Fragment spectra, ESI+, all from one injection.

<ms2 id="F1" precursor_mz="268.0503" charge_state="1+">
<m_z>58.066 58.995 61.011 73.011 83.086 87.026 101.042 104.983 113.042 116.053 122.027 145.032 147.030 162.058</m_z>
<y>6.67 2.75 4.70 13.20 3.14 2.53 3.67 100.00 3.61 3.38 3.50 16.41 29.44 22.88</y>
<ann>"C3H8N+" "" "C2H5S+" "C3H5S+" "" "" "" "C3H5S2+" "" "" "" "C6H9O2S+" "C6H11S2+" "C6H12NO2S+"</ann>
</ms2>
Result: C9H18NO2S3+; most likely C9H17NO2S3 as [M+H]+. No structure assigned. Class: Carboxylic acids and derivatives. Confidence 0.93. Retention time: 365 s.
Candidates for C9H17NO2S3 [M+H]+, with the chance of each: C=CCSSC(CC)SCC(N)C(=O)O (in silico) (17%); other (83%)

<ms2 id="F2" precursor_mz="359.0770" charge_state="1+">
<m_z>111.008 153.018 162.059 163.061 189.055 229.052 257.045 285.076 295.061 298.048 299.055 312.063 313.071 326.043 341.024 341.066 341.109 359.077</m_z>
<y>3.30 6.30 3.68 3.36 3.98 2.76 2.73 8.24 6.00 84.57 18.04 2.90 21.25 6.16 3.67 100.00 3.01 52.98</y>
<ann>"" "C7H5O4+" "" "" "" "" "" "C16H13O5+" "C17H11O5+" "C16H10O6+•" "C16H11O6+" "" "C17H13O6+" "" "" "C18H13O7+" "" "precursor"</ann>
</ms2>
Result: C18H15O8+; most likely C18H14O8 as [M+H]+. No structure assigned. Confidence 0.93. Retention time: 368 s.

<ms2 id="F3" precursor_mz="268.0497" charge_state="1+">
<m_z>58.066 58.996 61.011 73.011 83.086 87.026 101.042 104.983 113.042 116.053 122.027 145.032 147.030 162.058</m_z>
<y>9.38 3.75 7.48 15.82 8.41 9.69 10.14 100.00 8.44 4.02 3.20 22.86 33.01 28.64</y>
<ann>"C3H8N+" "" "C2H5S+" "C3H5S+" "C6H11+" "C4H7S+" "C5H9S+" "C3H5S2+" "C6H9S+" "C5H10NS+" "" "C6H9O2S+" "C6H11S2+" "C6H12NO2S+"</ann>
</ms2>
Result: C9H18NO2S3+; most likely C9H17NO2S3 as [M+H]+. No structure assigned. Confidence 0.93. Retention time: 371 s.
Candidates for C9H17NO2S3 [M+H]+, with the chance of each: C=CCSSC(CC)SCC(N)C(=O)O (in silico) (17%); other (83%)

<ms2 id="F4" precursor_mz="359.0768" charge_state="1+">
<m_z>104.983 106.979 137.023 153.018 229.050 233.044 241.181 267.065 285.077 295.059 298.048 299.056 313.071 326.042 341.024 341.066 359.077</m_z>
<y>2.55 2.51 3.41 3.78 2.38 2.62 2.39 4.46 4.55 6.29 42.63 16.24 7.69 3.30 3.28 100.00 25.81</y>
<ann>"" "" "" "" "" "" "" "C16H11O4+" "" "" "C16H10O6+•" "C16H11O6+" "C17H13O6+" "" "" "C18H13O7+" "precursor"</ann>
</ms2>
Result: C18H15O8+; most likely C18H14O8 as [M+H]+. No structure assigned. Confidence 0.93. Retention time: 386 s.

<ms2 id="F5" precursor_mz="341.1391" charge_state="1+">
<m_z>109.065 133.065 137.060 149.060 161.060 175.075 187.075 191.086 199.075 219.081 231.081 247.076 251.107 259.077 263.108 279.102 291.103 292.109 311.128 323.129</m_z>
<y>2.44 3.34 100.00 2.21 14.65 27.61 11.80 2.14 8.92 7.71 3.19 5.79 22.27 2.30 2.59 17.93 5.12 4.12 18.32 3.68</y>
<ann>"" "" "C8H9O2+" "" "C10H9O2+" "C11H11O2+" "C12H11O2+" "" "C13H11O2+" "C16H11O+" "" "C17H11O2+" "C17H15O2+" "" "" "C18H15O3+" "C19H15O3+" "" "C19H19O4+" ""</ann>
</ms2>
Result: The ion is C20H21O5+. Confidence 1.00. Retention time: 397 s.

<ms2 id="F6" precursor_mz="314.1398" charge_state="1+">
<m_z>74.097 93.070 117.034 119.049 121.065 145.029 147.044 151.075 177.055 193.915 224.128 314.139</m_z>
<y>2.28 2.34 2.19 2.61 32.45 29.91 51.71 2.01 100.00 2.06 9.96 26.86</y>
<ann>"" "C7H9+" "C8H5O+" "" "C8H9O+ (*CCc1ccc(O)cc1)" "C9H5O2+" "C9H7O2+ coumaroyl acylium" "" "C10H9O3+ feruloyl acylium" "" "" "precursor"</ann>
</ms2>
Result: feruloyltyramine, C18H19NO4, [M+H]+, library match (level 2). SMILES COc1cc(C=CC(=O)NCCc2ccc(O)cc2)ccc1O. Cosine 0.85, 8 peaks. Retention time: 408 s.

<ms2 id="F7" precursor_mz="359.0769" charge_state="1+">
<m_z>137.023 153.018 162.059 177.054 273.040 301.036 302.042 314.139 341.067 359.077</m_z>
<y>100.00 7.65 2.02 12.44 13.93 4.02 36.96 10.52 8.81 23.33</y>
<ann>"C7H5O3+" "C7H5O4+" "" "C10H9O3+" "C14H9O6+" "C15H9O7+" "C15H10O7+•" "" "C18H13O7+" "precursor"</ann>
</ms2>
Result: C18H15O8+; most likely C18H14O8 as [M+H]+. No structure assigned. Confidence 0.93. Retention time: 412 s.

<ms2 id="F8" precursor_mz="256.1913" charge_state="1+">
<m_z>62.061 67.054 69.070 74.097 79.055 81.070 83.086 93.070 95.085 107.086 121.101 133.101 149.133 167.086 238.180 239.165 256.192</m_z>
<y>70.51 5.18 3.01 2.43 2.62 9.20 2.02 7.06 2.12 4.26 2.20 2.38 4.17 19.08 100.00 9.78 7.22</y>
<ann>"C2H8NO+" "C5H7+" "" "" "" "C6H9+" "" "C7H9+" "" "C8H11+" "" "" "C11H17+" "" "C14H24NO2+" "C14H23O3+" "precursor"</ann>
</ms2>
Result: The ion is C14H26NO3+. Confidence 0.99. Retention time: 423 s.

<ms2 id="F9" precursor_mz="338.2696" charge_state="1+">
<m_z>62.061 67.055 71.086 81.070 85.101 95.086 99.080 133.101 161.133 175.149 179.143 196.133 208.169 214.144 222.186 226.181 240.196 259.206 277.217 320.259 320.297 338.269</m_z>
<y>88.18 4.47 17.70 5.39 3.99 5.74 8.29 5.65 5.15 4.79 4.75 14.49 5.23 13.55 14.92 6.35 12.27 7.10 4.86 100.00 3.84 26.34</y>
<ann>"C2H8NO+" "C5H7+" "C5H11+" "C6H9+" "" "C7H11+" "C6H11O+" "C10H13+" "C12H17+" "C13H19+" "C12H19O+" "C11H18NO2+" "C13H22NO+" "C11H20NO3+" "C14H24NO+" "C13H24NO2+" "C14H26NO2+" "C18H27O+" "C18H29O2+" "C20H34NO2+" "" "precursor"</ann>
</ms2>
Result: The ion is C20H36NO3+. Confidence 1.00. Retention time: 424 s.

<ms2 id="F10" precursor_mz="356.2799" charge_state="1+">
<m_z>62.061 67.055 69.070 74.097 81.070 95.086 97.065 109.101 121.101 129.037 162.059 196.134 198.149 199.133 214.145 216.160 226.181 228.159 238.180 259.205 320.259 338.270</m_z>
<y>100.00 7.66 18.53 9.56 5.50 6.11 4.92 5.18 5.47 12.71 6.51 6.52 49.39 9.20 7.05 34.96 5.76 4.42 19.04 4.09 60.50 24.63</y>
<ann>"C2H8NO+" "C5H7+" "C5H9+" "C4H12N+" "C6H9+" "C7H11+" "C6H9O+" "C8H13+" "C9H13+" "" "" "C11H18NO2+" "C11H20NO2+" "C11H19O3+" "C11H20NO3+" "C11H22NO3+" "C13H24NO2+" "C12H22NO3+" "C14H24NO2+" "" "C20H34NO2+" "C20H36NO3+"</ann>
</ms2>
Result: C20H38NO4+; most likely C20H37NO4 as [M+H]+. No structure assigned. Class: Organonitrogen compounds. Confidence 0.89. Retention time: 431 s.

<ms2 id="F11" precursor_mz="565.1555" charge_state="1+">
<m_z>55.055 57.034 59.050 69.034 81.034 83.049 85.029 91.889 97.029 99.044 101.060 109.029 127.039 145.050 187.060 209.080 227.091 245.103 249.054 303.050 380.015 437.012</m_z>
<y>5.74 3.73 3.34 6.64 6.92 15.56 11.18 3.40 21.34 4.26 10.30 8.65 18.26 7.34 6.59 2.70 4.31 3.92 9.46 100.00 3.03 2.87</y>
<ann>"C4H7+" "" "" "C4H5O+" "C5H5O+" "C5H7O+" "C4H5O2+" "" "C5H5O2+" "C5H7O2+" "C5H9O2+" "C6H5O2+" "C6H7O3+" "C6H9O4+" "C8H11O5+" "" "C11H15O5+" "" "C16H9O3+" "C15H11O7+" "" ""</ann>
</ms2>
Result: C26H29O14+; most likely C26H28O14 as [M+H]+. No structure assigned. Class: Flavonoids. Confidence 0.99. Retention time: 432 s.
Candidates for C26H28O14 [M+H]+, with the chance of each: CC(C)(O)CC(=O)OCC1OC(Oc2c(-c3ccc(O)c(O)c3)oc3cc(O)cc(O)c3c2=O)C(O)C(O)C1O (in silico) (17%); other (83%)

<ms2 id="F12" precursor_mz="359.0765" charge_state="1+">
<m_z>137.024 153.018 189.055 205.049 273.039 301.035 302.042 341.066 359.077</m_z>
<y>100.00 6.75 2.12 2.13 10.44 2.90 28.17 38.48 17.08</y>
<ann>"C7H5O3+" "C7H5O4+" "" "" "C14H9O6+" "" "C15H10O7+•" "C18H13O7+" "precursor"</ann>
</ms2>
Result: C18H15O8+; most likely C18H14O8 as [M+H]+. No structure assigned. Confidence 0.95. Retention time: 439 s.

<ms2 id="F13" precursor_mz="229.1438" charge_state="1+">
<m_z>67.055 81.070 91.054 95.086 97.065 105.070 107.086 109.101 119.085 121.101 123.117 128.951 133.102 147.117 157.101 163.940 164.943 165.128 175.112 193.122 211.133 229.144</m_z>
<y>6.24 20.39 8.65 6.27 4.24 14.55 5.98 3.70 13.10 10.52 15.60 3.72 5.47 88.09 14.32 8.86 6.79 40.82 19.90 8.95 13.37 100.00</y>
<ann>"C5H7+" "C6H9+" "C7H7+" "C7H11+" "C6H9O+" "C8H9+" "C8H11+" "C8H13+" "C9H11+" "C9H13+" "C9H15+" "" "C10H13+" "C11H15+" "C12H13+" "" "" "C11H17O+" "C12H15O+" "C12H17O2+" "" "precursor"</ann>
</ms2>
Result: [M+H]+ of C12H20O4. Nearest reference: FA 12:2;O2; the fit is partial. Retention time: 445 s.

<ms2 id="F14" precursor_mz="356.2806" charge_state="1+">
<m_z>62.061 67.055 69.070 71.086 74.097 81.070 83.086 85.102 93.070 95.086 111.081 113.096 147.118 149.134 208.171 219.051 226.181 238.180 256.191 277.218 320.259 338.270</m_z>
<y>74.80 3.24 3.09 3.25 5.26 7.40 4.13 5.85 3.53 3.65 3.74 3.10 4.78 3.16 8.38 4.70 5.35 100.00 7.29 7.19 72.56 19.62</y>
<ann>"C2H8NO+" "" "" "" "C4H12N+" "C6H9+" "C6H11+" "C6H13+" "" "" "" "" "" "" "C13H22NO+" "" "C13H24NO2+" "C14H24NO2+" "C14H26NO3+" "" "C20H34NO2+" "C20H36NO3+"</ann>
</ms2>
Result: C20H38NO4+; most likely C20H37NO4 as [M+H]+. No structure assigned. Confidence 0.85. Retention time: 450 s.

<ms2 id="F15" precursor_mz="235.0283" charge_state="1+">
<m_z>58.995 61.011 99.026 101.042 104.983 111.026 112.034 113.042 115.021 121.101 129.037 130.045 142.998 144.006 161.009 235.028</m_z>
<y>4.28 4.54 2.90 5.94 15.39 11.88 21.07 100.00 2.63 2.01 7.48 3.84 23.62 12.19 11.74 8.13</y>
<ann>"C2H3S+" "C2H5S+" "" "C5H9S+" "C3H5S2+" "C6H7S+" "" "C6H9S+" "" "" "C6H9OS+" "" "C6H7S2+" "" "C6H9OS2+" "precursor"</ann>
</ms2>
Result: The ion is C9H15OS3+. Confidence 0.94. Retention time: 452 s.
Candidates for C9H14OS3 [M+H]+, with the chance of each: Ajoene, C=CCSSC=CC[S+]([O-])CC=C (30%); other (70%)

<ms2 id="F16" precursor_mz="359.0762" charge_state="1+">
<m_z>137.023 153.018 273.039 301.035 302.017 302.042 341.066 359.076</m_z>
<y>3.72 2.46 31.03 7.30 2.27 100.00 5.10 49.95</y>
<ann>"" "" "C14H9O6+" "C15H9O7+" "" "C15H10O7+•" "C18H13O7+" "precursor"</ann>
</ms2>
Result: C18H15O8+; most likely C18H14O8 as [M+H]+. No structure assigned. Confidence 0.99. Retention time: 453 s.
Candidates for C18H14O8 [M+H]+, with the chance of each: COc1c(O)cc2oc(-c3ccc(O)cc3)c(OC(C)=O)c(=O)c2c1O (6%); COc1c(-c2ccc(OC(C)=O)c(O)c2)oc2cc(O)cc(O)c2c1=O (in silico) (4%); COc1c(-c2ccc(O)c(O)c2)oc2cc(OC(C)=O)cc(O)c2c1=O (in silico) (3%); COc1c(-c2ccc(O)c(OC(C)=O)c2)oc2cc(O)cc(O)c2c1=O (in silico) (3%); other (84%)

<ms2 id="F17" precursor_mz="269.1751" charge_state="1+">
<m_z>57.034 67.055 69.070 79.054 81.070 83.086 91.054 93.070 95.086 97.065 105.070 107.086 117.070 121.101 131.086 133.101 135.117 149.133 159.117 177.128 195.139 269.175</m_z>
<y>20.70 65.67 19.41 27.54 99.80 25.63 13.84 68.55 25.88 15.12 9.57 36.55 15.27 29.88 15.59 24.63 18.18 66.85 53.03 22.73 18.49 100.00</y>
<ann>"C3H5O+" "C5H7+" "C5H9+" "C6H7+" "C6H9+" "C6H11+" "C7H7+" "C7H9+" "C7H11+" "C6H9O+" "C8H9+" "C8H11+" "C9H9+" "C9H13+" "C10H11+" "C10H13+" "C10H15+" "C11H17+" "C12H15+" "C12H17O+" "C12H19O2+" "precursor"</ann>
</ms2>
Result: The ion is C15H25O4+. Confidence 1.00. Retention time: 454 s.

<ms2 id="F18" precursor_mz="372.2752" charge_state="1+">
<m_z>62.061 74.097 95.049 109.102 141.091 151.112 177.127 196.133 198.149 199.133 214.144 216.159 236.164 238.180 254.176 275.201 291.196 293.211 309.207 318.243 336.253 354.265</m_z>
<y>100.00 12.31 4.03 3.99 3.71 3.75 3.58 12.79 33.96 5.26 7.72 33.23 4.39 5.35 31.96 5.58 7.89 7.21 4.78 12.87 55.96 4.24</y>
<ann>"C2H8NO+" "C4H12N+" "C6H7O+" "" "" "" "" "C11H18NO2+" "C11H20NO2+" "C11H19O3+" "C11H20NO3+" "C11H22NO3+" "" "C14H24NO2+" "C14H24NO3+" "C18H27O2+" "C18H27O3+" "C18H29O3+" "C18H29O4+" "C20H32NO2+" "C20H34NO3+" "C20H36NO4+"</ann>
</ms2>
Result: C20H38NO5+; most likely C20H37NO5 as [M+H]+. No structure assigned. Confidence 0.89. Retention time: 455 s.

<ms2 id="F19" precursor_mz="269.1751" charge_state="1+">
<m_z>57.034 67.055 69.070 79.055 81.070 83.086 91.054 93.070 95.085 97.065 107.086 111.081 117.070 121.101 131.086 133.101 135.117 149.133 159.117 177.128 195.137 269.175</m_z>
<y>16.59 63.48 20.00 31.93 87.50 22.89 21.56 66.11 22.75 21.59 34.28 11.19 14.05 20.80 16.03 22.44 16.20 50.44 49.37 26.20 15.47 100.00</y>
<ann>"C3H5O+" "C5H7+" "C5H9+" "C6H7+" "C6H9+" "C6H11+" "C7H7+" "C7H9+" "C7H11+" "C6H9O+" "C8H11+" "C7H11O+" "C9H9+" "C9H13+" "C10H11+" "C10H13+" "C10H15+" "C11H17+" "C12H15+" "C12H17O+" "C12H19O2+" "precursor"</ann>
</ms2>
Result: The ion is C15H25O4+. Confidence 1.00. Retention time: 459 s.

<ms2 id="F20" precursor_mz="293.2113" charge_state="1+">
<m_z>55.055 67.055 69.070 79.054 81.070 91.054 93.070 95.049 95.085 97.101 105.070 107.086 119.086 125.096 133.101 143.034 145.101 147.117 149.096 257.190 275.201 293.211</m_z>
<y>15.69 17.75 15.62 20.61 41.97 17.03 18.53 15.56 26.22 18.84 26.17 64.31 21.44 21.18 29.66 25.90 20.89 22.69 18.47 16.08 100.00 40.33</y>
<ann>"C4H7+" "C5H7+" "C5H9+" "C6H7+" "C6H9+" "C7H7+" "C7H9+" "C6H7O+" "C7H11+" "C7H13+" "C8H9+" "C8H11+" "C9H11+" "C8H13O+" "C10H13+" "" "C11H13+" "C11H15+" "C10H13O+" "C18H25O+" "C18H27O2+" "precursor"</ann>
</ms2>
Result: The ion is C18H29O3+. Class: Fatty Acyls. Confidence 1.00. Retention time: 461 s.

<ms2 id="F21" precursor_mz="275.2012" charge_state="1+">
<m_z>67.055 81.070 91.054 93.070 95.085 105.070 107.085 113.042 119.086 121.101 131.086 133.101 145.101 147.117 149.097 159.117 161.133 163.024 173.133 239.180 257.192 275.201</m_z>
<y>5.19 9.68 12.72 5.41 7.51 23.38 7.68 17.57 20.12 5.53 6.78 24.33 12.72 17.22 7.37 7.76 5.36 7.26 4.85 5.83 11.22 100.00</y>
<ann>"C5H7+" "C6H9+" "C7H7+" "C7H9+" "C7H11+" "C8H9+" "C8H11+" "" "C9H11+" "C9H13+" "C10H11+" "C10H13+" "C11H13+" "C11H15+" "C10H13O+" "C12H15+" "C12H17+" "" "C13H17+" "C18H23+" "" "precursor"</ann>
</ms2>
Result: The ion is C18H27O2+. Possibly formed in the source. Confidence 1.00. Retention time: 461 s.

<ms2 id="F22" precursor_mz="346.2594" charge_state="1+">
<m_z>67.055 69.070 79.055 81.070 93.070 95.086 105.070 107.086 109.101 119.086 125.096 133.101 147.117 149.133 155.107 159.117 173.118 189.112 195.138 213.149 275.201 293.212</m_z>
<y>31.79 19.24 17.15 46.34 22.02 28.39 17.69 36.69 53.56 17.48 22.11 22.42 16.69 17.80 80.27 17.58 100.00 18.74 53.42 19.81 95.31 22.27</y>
<ann>"C5H7+" "C5H9+" "C6H7+" "C6H9+" "C7H9+" "C7H11+" "C8H9+" "C8H11+" "C8H13+" "C9H11+" "C8H13O+" "C10H13+" "C11H15+" "C11H17+" "C9H15O2+" "C12H15+" "C9H17O3+" "C9H17O4+" "" "C12H21O3+" "C18H27O2+" "C18H29O3+"</ann>
</ms2>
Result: The ion is C18H36NO5+. Confidence 1.00. Retention time: 462 s.

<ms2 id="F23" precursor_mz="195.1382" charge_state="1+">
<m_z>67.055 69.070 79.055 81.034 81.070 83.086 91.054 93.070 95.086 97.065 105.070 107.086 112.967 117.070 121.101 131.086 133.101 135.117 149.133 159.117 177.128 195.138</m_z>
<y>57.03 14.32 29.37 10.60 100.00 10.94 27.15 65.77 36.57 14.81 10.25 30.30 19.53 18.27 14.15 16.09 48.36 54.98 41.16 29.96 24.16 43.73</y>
<ann>"C5H7+" "C5H9+" "C6H7+" "C5H5O+" "C6H9+" "C6H11+" "C7H7+" "C7H9+" "C7H11+" "C6H9O+" "C8H9+" "C8H11+" "" "C9H9+" "C9H13+" "C10H11+" "C10H13+" "C10H15+" "C11H17+" "C12H15+" "C12H17O+" "precursor"</ann>
</ms2>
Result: The ion is C12H19O2+. Confidence 1.00. Retention time: 463 s.

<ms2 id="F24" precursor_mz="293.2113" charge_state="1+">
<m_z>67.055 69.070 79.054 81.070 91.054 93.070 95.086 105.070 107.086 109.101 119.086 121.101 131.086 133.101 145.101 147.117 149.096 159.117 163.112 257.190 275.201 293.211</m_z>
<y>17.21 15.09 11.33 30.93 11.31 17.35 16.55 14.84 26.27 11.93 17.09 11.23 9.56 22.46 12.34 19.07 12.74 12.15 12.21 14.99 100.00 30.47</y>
<ann>"C5H7+" "C5H9+" "C6H7+" "C6H9+" "C7H7+" "C7H9+" "C7H11+" "C8H9+" "C8H11+" "C8H13+" "C9H11+" "C9H13+" "C10H11+" "C10H13+" "C11H13+" "C11H15+" "C10H13O+" "C12H15+" "C11H15O+" "C18H25O+" "C18H27O2+" "precursor"</ann>
</ms2>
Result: The ion is C18H29O3+. Confidence 1.00. Retention time: 466 s.

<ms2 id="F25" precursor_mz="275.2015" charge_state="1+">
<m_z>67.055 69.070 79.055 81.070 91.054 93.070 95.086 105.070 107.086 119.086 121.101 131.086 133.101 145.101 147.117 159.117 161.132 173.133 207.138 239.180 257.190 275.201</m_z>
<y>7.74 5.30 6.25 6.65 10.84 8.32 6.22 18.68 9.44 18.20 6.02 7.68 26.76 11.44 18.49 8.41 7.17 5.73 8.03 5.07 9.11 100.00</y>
<ann>"C5H7+" "C5H9+" "C6H7+" "C6H9+" "C7H7+" "C7H9+" "C7H11+" "C8H9+" "C8H11+" "C9H11+" "C9H13+" "C10H11+" "C10H13+" "C11H13+" "C11H15+" "C12H15+" "C12H17+" "C13H17+" "C13H19O2+" "C18H23+" "C18H25O+" "precursor"</ann>
</ms2>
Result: The ion is C18H27O2+. Confidence 1.00. Retention time: 467 s.

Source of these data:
MS platform: Q Exactive
This injection: method: reverse phase C18, positive ESI, Q Exactive; extract: methanol-water 1:1; material: Onions
Dataset: Burger ingredients common human diet
Repository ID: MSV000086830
